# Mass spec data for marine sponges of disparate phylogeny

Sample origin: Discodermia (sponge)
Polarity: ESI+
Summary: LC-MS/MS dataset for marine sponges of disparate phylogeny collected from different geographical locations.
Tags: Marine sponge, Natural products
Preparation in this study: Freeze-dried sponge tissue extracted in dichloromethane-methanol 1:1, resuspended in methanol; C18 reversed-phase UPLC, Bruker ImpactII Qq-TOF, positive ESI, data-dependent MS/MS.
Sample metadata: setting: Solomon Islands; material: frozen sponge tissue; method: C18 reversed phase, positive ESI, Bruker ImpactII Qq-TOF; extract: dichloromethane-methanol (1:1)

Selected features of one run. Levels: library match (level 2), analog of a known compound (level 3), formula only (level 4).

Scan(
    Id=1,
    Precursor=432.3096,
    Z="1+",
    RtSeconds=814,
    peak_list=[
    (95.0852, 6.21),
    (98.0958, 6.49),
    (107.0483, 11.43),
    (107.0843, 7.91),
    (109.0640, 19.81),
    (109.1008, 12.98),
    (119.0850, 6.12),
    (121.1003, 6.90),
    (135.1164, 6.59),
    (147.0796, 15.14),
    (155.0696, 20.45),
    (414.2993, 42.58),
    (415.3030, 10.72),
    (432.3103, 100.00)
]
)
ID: Ion formula C26H42NO4+; adduct and structure open.
Peak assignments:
- 95.0852: C7H11+
- 98.0958: C6H12N+
- 107.0483: C7H7O+
- 107.0843: C8H11+
- 109.0640: C7H9O+
- 109.1008: C8H13+
- 119.0850: C9H11+
- 121.1003: C9H13+
- 135.1164: C10H15+
- 147.0796: C10H11O+
- 155.0696: C8H11O3+
- 414.2993: C26H40NO3+ loss of H2O
- 432.3103: precursor

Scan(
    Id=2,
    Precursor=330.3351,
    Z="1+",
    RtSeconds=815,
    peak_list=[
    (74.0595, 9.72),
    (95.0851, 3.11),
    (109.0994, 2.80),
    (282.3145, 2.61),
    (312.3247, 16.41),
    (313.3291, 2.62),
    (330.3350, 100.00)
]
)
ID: Best ion formula, uncertain: C20H44NO2+.
Peak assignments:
- 74.0595: C3H8NO+
- 95.0851: C7H11+
- 282.3145: C19H40N+ loss of CH4O2
- 312.3247: C20H42NO+ loss of H2O
- 330.3350: precursor
Structure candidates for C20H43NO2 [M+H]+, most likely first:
- N,N-dimethyl-Safingol, CCCCCCCCCCCCCCCC(O)C(CO)N(C)C (0.14)
- 1-(2-hydroxyethylamino)octadecan-2-ol, CCCCCCCCCCCCCCCCC(O)CNCCO (0.04)
- something else (0.82)

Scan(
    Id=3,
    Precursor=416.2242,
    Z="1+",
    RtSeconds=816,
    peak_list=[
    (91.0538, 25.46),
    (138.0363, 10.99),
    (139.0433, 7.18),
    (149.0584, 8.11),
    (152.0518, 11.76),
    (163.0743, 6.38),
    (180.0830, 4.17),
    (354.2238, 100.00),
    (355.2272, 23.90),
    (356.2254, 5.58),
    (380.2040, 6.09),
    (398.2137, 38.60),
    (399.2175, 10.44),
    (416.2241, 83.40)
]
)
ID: Likely formula C24H33NO3S ([M+H]+, ion C24H34NO3S+).
Peak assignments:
- 91.0538: C7H7+
- 138.0363: C7H8NS+
- 149.0584: C9H9O2+
- 152.0518: C8H10NS+
- 163.0743: C10H11O2+
- 180.0830: C10H14NS+
- 354.2238: C23H32NS+ loss of CH2O3
- 380.2040: C24H30NOS+ loss of 2 H2O
- 398.2137: C24H32NO2S+ loss of H2O
- 416.2241: precursor

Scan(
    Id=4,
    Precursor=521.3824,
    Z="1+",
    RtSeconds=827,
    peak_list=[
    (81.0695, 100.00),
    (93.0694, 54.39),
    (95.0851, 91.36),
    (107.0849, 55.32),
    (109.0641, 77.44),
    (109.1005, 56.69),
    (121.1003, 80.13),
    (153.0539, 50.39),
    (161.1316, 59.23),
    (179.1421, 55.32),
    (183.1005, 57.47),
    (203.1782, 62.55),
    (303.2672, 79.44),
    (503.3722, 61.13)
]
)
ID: Likely formula C31H52O6 ([M+H]+, ion C31H53O6+).
Peak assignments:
- 81.0695: C6H9+
- 93.0694: C7H9+
- 95.0851: C7H11+
- 107.0849: C8H11+
- 109.0641: C7H9O+
- 109.1005: C8H13+
- 121.1003: C9H13+
- 153.0539: C8H9O3+
- 161.1316: C12H17+
- 179.1421: C12H19O+
- 183.1005: C10H15O3+
- 203.1782: C15H23+
- 303.2672: C21H35O+
- 503.3722: C31H51O5+ loss of H2O

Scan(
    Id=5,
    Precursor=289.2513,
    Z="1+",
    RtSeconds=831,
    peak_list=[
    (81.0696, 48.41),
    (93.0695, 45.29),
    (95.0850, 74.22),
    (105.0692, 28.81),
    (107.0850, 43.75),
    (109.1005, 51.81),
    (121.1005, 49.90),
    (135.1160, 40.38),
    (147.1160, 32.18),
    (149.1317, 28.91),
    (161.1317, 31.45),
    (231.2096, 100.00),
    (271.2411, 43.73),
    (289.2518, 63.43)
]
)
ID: Ion formula C20H33O+; adduct and structure open.
Peak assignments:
- 81.0696: C6H9+
- 93.0695: C7H9+ loss of C13H24O
- 95.0850: C7H11+ loss of C13H22O
- 105.0692: C8H9+ loss of C12H24O
- 107.0850: C8H11+ loss of C12H22O
- 109.1005: C8H13+ loss of C12H20O
- 121.1005: C9H13+ loss of C11H20O
- 135.1160: C10H15+ loss of C10H18O
- 147.1160: C11H15+ loss of C9H18O
- 149.1317: C11H17+ loss of C9H16O
- 161.1317: C12H17+ loss of C8H16O
- 231.2096: C17H27+ loss of C3H6O
- 271.2411: C20H31+ loss of H2O
- 289.2518: precursor

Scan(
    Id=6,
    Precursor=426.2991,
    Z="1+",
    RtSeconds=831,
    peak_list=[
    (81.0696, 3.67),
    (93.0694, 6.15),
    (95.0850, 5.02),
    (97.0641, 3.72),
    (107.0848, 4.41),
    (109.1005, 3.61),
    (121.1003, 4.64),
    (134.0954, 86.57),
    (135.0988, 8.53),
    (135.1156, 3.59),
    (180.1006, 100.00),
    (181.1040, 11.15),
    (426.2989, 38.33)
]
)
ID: Likely formula C27H39NO3 ([M+H]+, ion C27H40NO3+).
Peak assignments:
- 93.0694: C7H9+
- 95.0850: C7H11+
- 107.0848: C8H11+
- 121.1003: C9H13+
- 134.0954: C9H12N+
- 180.1006: C10H14NO2+
- 426.2989: precursor
Structure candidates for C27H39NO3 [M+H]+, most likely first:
- Spongidepsin, C#CCCCC1CC(C)CCC(C)CC(C)C(=O)N(C)C(Cc2ccccc2)C(=O)O1 (0.44)
- something else (0.56)

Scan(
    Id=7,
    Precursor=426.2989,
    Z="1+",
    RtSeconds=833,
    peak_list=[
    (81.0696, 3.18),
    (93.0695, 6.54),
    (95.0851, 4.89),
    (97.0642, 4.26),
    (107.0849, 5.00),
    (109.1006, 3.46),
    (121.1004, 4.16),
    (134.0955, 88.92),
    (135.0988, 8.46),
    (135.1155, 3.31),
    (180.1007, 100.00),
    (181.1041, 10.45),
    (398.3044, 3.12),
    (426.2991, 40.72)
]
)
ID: Likely formula C27H39NO3 ([M+H]+, ion C27H40NO3+).
Peak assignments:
- 93.0695: C7H9+
- 95.0851: C7H11+
- 97.0642: C6H9O+
- 107.0849: C8H11+
- 121.1004: C9H13+
- 134.0955: C9H12N+
- 180.1007: C10H14NO2+
- 426.2991: precursor
Structure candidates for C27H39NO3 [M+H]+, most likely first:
- Spongidepsin, C#CCCCC1CC(C)CCC(C)CC(C)C(=O)N(C)C(Cc2ccccc2)C(=O)O1 (0.44)
- something else (0.56)

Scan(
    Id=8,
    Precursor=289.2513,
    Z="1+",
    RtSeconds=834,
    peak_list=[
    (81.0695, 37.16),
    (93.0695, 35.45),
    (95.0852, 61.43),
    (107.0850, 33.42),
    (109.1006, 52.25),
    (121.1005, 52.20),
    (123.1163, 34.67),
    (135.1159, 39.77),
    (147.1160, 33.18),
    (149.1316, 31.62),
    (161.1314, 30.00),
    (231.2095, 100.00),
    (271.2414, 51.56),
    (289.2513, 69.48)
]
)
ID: Ion formula C20H33O+; adduct and structure open. Class: Prenol lipids.
Peak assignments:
- 81.0695: C6H9+
- 93.0695: C7H9+ loss of C13H24O
- 95.0852: C7H11+ loss of C13H22O
- 107.0850: C8H11+ loss of C12H22O
- 109.1006: C8H13+ loss of C12H20O
- 121.1005: C9H13+ loss of C11H20O
- 123.1163: C9H15+ loss of C11H18O
- 135.1159: C10H15+ loss of C10H18O
- 147.1160: C11H15+ loss of C9H18O
- 149.1316: C11H17+ loss of C9H16O
- 161.1314: C12H17+ loss of C8H16O
- 231.2095: C17H27+ loss of C3H6O
- 271.2414: C20H31+ loss of H2O
- 289.2513: precursor

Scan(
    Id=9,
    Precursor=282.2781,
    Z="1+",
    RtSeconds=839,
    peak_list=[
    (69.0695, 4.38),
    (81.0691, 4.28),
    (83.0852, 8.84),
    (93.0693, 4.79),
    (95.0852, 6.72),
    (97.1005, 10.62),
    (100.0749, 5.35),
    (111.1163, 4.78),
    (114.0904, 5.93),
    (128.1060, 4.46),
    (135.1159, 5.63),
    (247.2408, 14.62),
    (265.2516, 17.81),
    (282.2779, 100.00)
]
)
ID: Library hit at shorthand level: FA 18:1 amide | C18H35NO | [M+H]+. Double-bond position and branching are not determined.
Peak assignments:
- 81.0691: C6H9+
- 83.0852: C6H11+ loss of C12H25NO
- 93.0693: C7H9+ loss of C11H27NO
- 95.0852: C7H11+ loss of C11H25NO
- 97.1005: C7H13+ loss of C11H23NO
- 100.0749: C5H10NO+ loss of C13H26
- 111.1163: C8H15+ loss of C10H21NO
- 114.0904: C6H12NO+ loss of C12H24
- 128.1060: C7H14NO+ loss of C11H22
- 135.1159: C10H15+ loss of C8H21NO
- 247.2408: C18H31+ loss of H2O + NH3
- 265.2516: C18H33O+ loss of NH3
- 282.2779: precursor

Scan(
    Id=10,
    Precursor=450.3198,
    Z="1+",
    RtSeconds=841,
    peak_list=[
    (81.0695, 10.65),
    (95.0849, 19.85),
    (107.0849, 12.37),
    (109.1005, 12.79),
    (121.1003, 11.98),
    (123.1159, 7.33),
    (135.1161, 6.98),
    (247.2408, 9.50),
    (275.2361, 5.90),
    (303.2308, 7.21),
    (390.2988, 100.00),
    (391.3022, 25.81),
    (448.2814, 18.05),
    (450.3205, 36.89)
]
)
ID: Ion formula C26H44NO5+; adduct and structure open.
Peak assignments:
- 81.0695: C6H9+
- 95.0849: C7H11+
- 107.0849: C8H11+
- 109.1005: C8H13+
- 121.1003: C9H13+
- 123.1159: C9H15+
- 135.1161: C10H15+
- 247.2408: C18H31+
- 275.2361: C19H31O+ loss of C7H13NO4
- 303.2308: C20H31O2+ loss of C6H13NO3
- 390.2988: C24H40NO3+ loss of C2H4O2
- 450.3205: precursor

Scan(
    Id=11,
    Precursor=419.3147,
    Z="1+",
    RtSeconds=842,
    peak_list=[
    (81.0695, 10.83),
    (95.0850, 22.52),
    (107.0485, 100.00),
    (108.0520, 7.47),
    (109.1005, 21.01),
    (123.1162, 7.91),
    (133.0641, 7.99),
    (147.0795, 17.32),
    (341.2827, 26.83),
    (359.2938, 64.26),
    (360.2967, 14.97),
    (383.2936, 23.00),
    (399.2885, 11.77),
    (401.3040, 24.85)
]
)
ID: Ion formula C26H43O4+; adduct and structure open.
Peak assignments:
- 81.0695: C6H9+
- 95.0850: C7H11+
- 107.0485: C7H7O+
- 109.1005: C8H13+
- 123.1162: C9H15+
- 133.0641: C9H9O+
- 147.0795: C10H11O+
- 341.2827: C24H37O+ loss of C2H6O3
- 359.2938: C24H39O2+ loss of C2H4O2
- 383.2936: C26H39O2+ loss of 2 H2O
- 401.3040: C26H41O3+ loss of H2O

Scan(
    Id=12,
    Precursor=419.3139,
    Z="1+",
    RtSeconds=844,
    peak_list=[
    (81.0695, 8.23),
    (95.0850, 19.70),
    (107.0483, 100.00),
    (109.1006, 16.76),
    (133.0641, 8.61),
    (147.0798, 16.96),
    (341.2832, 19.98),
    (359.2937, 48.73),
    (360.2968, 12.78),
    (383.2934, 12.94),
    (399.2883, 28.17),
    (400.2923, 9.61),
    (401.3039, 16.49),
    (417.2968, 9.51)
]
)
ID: Ion formula C26H43O4+; adduct and structure open.
Peak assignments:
- 81.0695: C6H9+
- 95.0850: C7H11+
- 107.0483: C7H7O+
- 109.1006: C8H13+
- 133.0641: C9H9O+
- 147.0798: C10H11O+
- 341.2832: C24H37O+ loss of C2H6O3
- 359.2937: C24H39O2+ loss of C2H4O2
- 383.2934: C26H39O2+ loss of 2 H2O
- 401.3039: C26H41O3+ loss of H2O

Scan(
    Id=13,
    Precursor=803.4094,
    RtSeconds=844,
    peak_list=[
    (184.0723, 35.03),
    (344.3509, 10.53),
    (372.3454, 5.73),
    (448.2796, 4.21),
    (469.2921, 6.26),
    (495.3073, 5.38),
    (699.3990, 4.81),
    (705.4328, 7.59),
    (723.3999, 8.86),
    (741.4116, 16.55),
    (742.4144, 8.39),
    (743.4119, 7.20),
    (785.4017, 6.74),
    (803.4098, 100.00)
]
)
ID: Not annotated.

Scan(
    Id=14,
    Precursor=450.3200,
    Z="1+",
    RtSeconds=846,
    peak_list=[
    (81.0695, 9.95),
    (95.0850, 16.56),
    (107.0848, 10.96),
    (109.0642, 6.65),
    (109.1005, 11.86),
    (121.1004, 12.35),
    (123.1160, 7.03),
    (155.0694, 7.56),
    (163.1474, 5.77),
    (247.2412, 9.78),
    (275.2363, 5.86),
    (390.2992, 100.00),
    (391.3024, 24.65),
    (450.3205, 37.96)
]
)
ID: Ion formula C26H44NO5+; adduct and structure open.
Peak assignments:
- 81.0695: C6H9+
- 95.0850: C7H11+
- 107.0848: C8H11+
- 109.0642: C7H9O+
- 109.1005: C8H13+
- 121.1004: C9H13+
- 123.1160: C9H15+
- 155.0694: C8H11O3+
- 163.1474: C12H19+
- 247.2412: C18H31+
- 275.2363: C19H31O+ loss of C7H13NO4
- 390.2992: C24H40NO3+ loss of C2H4O2
- 450.3205: precursor

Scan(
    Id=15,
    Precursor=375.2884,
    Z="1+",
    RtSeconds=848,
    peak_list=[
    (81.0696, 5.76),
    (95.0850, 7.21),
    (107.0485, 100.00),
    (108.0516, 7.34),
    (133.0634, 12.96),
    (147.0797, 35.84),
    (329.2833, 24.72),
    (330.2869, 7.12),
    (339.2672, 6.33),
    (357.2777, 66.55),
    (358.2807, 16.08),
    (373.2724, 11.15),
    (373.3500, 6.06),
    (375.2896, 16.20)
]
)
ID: Ion formula C24H39O3+; adduct and structure open.
Peak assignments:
- 81.0696: C6H9+
- 95.0850: C7H11+
- 107.0485: C7H7O+
- 133.0634: C9H9O+
- 147.0797: C10H11O+
- 329.2833: C23H37O+ loss of CH2O2
- 339.2672: C24H35O+ loss of 2 H2O
- 357.2777: C24H37O2+ loss of H2O
- 375.2896: precursor

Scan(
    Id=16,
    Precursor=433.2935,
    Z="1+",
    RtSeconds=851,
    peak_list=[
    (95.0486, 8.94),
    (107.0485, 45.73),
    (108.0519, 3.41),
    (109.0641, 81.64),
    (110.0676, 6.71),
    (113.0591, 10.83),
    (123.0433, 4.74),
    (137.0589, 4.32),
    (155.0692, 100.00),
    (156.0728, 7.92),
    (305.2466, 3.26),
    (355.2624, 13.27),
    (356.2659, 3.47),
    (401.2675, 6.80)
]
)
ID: Ion formula C26H41O5+; adduct and structure open.
Peak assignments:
- 95.0486: C6H7O+
- 107.0485: C7H7O+
- 109.0641: C7H9O+
- 113.0591: C6H9O2+
- 123.0433: C7H7O2+
- 137.0589: C8H9O2+
- 155.0692: C8H11O3+
- 355.2624: C24H35O2+ loss of C2H6O3
- 401.2675: C25H37O4+ loss of CH4O

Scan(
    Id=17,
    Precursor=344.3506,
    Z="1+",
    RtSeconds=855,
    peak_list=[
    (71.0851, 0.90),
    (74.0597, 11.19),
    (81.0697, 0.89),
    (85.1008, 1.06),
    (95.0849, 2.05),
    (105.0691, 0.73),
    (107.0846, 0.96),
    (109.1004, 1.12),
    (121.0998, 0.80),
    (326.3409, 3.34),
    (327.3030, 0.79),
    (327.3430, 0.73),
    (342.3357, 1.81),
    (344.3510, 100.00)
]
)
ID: Likely formula C21H45NO2 ([M+H]+, ion C21H46NO2+).
Peak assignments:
- 71.0851: C5H11+
- 74.0597: C3H8NO+
- 81.0697: C6H9+
- 85.1008: C6H13+
- 95.0849: C7H11+
- 107.0846: C8H11+
- 109.1004: C8H13+
- 121.0998: C9H13+
- 326.3409: C21H44NO+ loss of H2O
- 344.3510: precursor

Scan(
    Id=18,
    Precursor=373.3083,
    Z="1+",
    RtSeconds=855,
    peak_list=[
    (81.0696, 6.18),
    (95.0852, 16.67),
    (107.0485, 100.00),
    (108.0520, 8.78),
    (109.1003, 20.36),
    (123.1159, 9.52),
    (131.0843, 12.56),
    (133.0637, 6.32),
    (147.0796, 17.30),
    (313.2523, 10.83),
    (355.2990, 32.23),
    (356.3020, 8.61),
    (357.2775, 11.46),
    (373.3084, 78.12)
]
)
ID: Ion formula C25H41O2+; adduct and structure open.
Peak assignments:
- 81.0696: C6H9+
- 95.0852: C7H11+
- 107.0485: C7H7O+
- 109.1003: C8H13+
- 123.1159: C9H15+
- 131.0843: C10H11+
- 133.0637: C9H9O+
- 147.0796: C10H11O+
- 313.2523: C22H33O+ loss of C3H8O
- 355.2990: C25H39O+ loss of H2O
- 357.2775: C24H37O2+ loss of CH4
- 373.3084: precursor

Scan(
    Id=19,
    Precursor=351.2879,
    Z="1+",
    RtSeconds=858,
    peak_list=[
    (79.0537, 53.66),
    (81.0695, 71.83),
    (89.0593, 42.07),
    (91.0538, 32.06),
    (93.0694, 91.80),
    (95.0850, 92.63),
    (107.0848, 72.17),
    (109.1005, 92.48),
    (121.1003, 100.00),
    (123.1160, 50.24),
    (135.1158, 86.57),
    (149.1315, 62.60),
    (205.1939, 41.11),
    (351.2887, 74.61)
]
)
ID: Ion formula C22H39O3+; adduct and structure open.
Peak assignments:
- 79.0537: C6H7+
- 81.0695: C6H9+
- 91.0538: C7H7+
- 93.0694: C7H9+
- 95.0850: C7H11+
- 107.0848: C8H11+
- 109.1005: C8H13+
- 121.1003: C9H13+
- 123.1160: C9H15+
- 135.1158: C10H15+
- 149.1315: C11H17+
- 205.1939: C15H25+ loss of C7H14O3
- 351.2887: precursor

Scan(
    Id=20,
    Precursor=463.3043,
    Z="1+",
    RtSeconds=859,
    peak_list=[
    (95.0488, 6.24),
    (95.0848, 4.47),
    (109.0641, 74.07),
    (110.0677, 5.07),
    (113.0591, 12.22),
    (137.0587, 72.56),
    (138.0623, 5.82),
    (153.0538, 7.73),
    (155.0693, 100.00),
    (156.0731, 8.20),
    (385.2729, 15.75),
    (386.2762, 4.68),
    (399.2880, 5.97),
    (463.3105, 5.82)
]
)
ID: Ion formula C27H43O6+; adduct and structure open.
Peak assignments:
- 95.0488: C6H7O+
- 95.0848: C7H11+
- 109.0641: C7H9O+
- 113.0591: C6H9O2+
- 137.0587: C8H9O2+
- 153.0538: C8H9O3+
- 155.0693: C8H11O3+
- 385.2729: C25H37O3+ loss of C2H6O3
- 399.2880: C26H39O3+ loss of CH2O2 + H2O

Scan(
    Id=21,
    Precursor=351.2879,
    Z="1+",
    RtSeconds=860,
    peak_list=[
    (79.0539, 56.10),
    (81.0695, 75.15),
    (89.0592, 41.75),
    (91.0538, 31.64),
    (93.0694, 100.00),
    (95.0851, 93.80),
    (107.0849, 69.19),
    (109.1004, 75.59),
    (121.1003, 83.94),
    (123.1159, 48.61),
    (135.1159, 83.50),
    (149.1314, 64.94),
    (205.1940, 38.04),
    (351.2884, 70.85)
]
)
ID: Ion formula C22H39O3+; adduct and structure open.
Peak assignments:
- 79.0539: C6H7+
- 81.0695: C6H9+
- 91.0538: C7H7+
- 93.0694: C7H9+
- 95.0851: C7H11+
- 107.0849: C8H11+
- 109.1004: C8H13+
- 121.1003: C9H13+
- 123.1159: C9H15+
- 135.1159: C10H15+
- 149.1314: C11H17+
- 205.1940: C15H25+ loss of C7H14O3
- 351.2884: precursor

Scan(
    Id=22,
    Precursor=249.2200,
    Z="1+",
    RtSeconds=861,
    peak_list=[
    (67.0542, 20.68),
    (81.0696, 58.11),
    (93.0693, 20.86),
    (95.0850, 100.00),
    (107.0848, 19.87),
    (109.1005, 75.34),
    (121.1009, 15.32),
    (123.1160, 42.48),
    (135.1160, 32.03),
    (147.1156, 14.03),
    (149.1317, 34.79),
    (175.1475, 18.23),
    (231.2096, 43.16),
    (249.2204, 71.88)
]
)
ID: Ion formula C17H29O+; adduct and structure open.
Peak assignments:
- 67.0542: C5H7+ loss of C12H22O
- 81.0696: C6H9+ loss of C11H20O
- 93.0693: C7H9+ loss of C10H20O
- 95.0850: C7H11+ loss of C10H18O
- 107.0848: C8H11+ loss of C9H18O
- 109.1005: C8H13+ loss of C9H16O
- 121.1009: C9H13+ loss of C8H16O
- 123.1160: C9H15+ loss of C8H14O
- 135.1160: C10H15+ loss of C7H14O
- 147.1156: C11H15+ loss of C6H14O
- 149.1317: C11H17+ loss of C6H12O
- 175.1475: C13H19+ loss of C4H10O
- 231.2096: C17H27+ loss of H2O
- 249.2204: precursor

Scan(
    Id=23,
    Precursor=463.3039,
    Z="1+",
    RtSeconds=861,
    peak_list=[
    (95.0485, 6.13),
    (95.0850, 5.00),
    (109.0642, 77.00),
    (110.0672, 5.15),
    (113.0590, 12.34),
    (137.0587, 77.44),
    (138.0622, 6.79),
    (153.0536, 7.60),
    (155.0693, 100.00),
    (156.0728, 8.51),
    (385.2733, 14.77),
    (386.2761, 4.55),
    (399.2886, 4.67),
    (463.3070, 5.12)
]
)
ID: Ion formula C27H43O6+; adduct and structure open.
Peak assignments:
- 95.0485: C6H7O+
- 95.0850: C7H11+
- 109.0642: C7H9O+
- 113.0590: C6H9O2+
- 137.0587: C8H9O2+
- 153.0536: C8H9O3+
- 155.0693: C8H11O3+
- 385.2733: C25H37O3+ loss of C2H6O3
- 399.2886: C26H39O3+ loss of CH2O2 + H2O
- 463.3070: precursor

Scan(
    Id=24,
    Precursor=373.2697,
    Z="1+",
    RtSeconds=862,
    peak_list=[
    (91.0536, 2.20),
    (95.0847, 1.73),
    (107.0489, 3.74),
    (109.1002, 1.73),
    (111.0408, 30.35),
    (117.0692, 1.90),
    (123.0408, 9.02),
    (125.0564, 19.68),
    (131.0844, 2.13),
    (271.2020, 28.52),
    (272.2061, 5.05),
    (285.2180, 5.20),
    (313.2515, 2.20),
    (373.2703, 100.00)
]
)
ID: Likely formula C22H38O3 ([M+Na]+, ion C22H38NaO3+).
Peak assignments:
- 91.0536: C7H7+
- 95.0847: C7H11+
- 107.0489: C7H7O+
- 109.1002: C8H13+
- 111.0408: C4H8NaO2+
- 117.0692: C9H9+
- 123.0408: C5H8NaO2+
- 125.0564: C5H10NaO2+
- 131.0844: C10H11+
- 271.2020: C17H28NaO+ loss of C5H10O2
- 285.2180: C18H30NaO+ loss of C4H8O2
- 313.2515: C22H33O+ loss of H5NaO2
- 373.2703: precursor

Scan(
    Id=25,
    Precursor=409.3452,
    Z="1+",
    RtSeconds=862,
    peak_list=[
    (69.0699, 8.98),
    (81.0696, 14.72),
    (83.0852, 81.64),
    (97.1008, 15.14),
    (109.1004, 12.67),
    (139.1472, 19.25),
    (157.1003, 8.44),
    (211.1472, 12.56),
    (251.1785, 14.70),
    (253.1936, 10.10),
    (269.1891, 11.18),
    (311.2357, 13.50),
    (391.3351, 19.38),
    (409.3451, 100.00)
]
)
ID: Ion formula C29H45O+; adduct and structure open. Class: Steroids and steroid derivatives.
Peak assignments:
- 69.0699: C5H9+
- 81.0696: C6H9+
- 83.0852: C6H11+
- 97.1008: C7H13+
- 109.1004: C8H13+
- 139.1472: C10H19+
- 157.1003: C12H13+
- 211.1472: C16H19+ loss of C13H26O
- 251.1785: C19H23+ loss of C10H22O
- 253.1936: C19H25+ loss of C10H20O
- 269.1891: C19H25O+ loss of C10H20
- 311.2357: C22H31O+ loss of C7H14
- 391.3351: C29H43+ loss of H2O
- 409.3451: precursor

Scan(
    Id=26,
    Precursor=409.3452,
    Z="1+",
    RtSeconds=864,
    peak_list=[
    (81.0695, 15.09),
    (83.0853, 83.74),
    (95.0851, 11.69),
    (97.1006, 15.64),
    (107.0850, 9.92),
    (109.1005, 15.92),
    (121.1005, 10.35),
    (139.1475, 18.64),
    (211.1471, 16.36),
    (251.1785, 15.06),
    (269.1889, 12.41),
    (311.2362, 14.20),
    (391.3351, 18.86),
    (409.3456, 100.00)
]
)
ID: Ion formula C29H45O+; adduct and structure open. Class: Steroids and steroid derivatives.
Peak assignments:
- 81.0695: C6H9+
- 83.0853: C6H11+
- 95.0851: C7H11+
- 97.1006: C7H13+
- 107.0850: C8H11+
- 109.1005: C8H13+
- 121.1005: C9H13+
- 139.1475: C10H19+
- 211.1471: C16H19+ loss of C13H26O
- 251.1785: C19H23+ loss of C10H22O
- 269.1889: C19H25O+ loss of C10H20
- 311.2362: C22H31O+ loss of C7H14
- 391.3351: C29H43+ loss of H2O
- 409.3456: precursor

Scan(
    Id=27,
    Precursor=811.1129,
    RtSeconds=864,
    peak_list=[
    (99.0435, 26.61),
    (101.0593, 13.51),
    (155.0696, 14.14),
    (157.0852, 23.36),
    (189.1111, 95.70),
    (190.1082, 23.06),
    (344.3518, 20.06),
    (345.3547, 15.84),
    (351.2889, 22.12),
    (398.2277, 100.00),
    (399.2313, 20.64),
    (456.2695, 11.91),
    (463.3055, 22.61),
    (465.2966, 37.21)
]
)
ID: Unknown.

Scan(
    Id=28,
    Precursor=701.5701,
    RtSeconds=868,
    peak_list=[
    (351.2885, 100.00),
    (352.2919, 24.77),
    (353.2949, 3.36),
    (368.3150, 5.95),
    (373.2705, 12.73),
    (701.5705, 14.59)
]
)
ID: No confident match or formula.

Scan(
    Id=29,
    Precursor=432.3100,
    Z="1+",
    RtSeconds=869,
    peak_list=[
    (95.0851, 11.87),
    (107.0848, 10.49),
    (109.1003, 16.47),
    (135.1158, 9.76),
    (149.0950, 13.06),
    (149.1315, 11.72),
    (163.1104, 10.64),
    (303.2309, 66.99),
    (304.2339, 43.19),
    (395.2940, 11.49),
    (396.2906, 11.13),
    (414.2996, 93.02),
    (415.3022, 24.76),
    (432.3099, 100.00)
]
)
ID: Ion formula C26H42NO4+; adduct and structure open.
Peak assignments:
- 95.0851: C7H11+
- 107.0848: C8H11+
- 109.1003: C8H13+
- 135.1158: C10H15+
- 149.0950: C10H13O+
- 149.1315: C11H17+
- 163.1104: C11H15O+
- 303.2309: C20H31O2+ loss of C6H11NO2
- 396.2906: C26H38NO2+ loss of 2 H2O
- 414.2996: C26H40NO3+ loss of H2O
- 432.3099: precursor

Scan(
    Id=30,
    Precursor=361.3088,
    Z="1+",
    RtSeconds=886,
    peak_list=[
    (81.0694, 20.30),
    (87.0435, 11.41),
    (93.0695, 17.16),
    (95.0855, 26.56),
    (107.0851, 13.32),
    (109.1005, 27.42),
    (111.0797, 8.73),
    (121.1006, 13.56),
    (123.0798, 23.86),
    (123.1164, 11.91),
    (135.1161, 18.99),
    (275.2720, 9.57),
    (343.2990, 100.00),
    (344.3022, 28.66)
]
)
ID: Best ion formula, uncertain: C24H41O2+.
Peak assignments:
- 81.0694: C6H9+
- 87.0435: C4H7O2+
- 93.0695: C7H9+
- 95.0855: C7H11+
- 107.0851: C8H11+
- 109.1005: C8H13+
- 111.0797: C7H11O+
- 121.1006: C9H13+
- 123.0798: C8H11O+
- 123.1164: C9H15+
- 135.1161: C10H15+
- 275.2720: C20H35+ loss of C4H6O2
- 343.2990: C24H39O+ loss of H2O

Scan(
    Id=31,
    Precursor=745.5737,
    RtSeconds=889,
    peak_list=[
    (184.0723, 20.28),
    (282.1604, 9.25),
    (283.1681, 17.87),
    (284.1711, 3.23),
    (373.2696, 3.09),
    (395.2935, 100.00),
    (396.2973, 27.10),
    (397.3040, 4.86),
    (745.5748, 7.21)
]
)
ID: No confident match or formula.

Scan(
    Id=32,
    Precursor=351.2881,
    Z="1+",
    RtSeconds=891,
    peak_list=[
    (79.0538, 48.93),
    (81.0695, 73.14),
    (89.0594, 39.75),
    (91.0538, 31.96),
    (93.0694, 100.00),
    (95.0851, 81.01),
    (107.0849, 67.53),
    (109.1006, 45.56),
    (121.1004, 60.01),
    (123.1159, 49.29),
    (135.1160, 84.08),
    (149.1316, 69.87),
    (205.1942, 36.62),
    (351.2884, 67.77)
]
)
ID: Ion formula C22H39O3+; adduct and structure open.
Peak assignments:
- 79.0538: C6H7+
- 81.0695: C6H9+
- 91.0538: C7H7+
- 93.0694: C7H9+
- 95.0851: C7H11+
- 107.0849: C8H11+
- 109.1006: C8H13+
- 121.1004: C9H13+
- 123.1159: C9H15+
- 135.1160: C10H15+
- 149.1316: C11H17+
- 205.1942: C15H25+ loss of C7H14O3
- 351.2884: precursor

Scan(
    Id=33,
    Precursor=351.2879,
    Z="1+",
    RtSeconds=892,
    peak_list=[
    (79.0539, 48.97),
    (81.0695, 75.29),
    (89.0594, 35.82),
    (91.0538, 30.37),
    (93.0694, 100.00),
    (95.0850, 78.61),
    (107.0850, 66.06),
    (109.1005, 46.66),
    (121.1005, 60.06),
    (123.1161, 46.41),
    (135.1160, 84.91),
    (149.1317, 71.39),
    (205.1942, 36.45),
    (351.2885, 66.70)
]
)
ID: Ion formula C22H39O3+; adduct and structure open.
Peak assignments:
- 79.0539: C6H7+
- 81.0695: C6H9+
- 91.0538: C7H7+
- 93.0694: C7H9+
- 95.0850: C7H11+
- 107.0850: C8H11+
- 109.1005: C8H13+
- 121.1005: C9H13+
- 123.1161: C9H15+
- 135.1160: C10H15+
- 149.1317: C11H17+
- 205.1942: C15H25+ loss of C7H14O3
- 351.2885: precursor
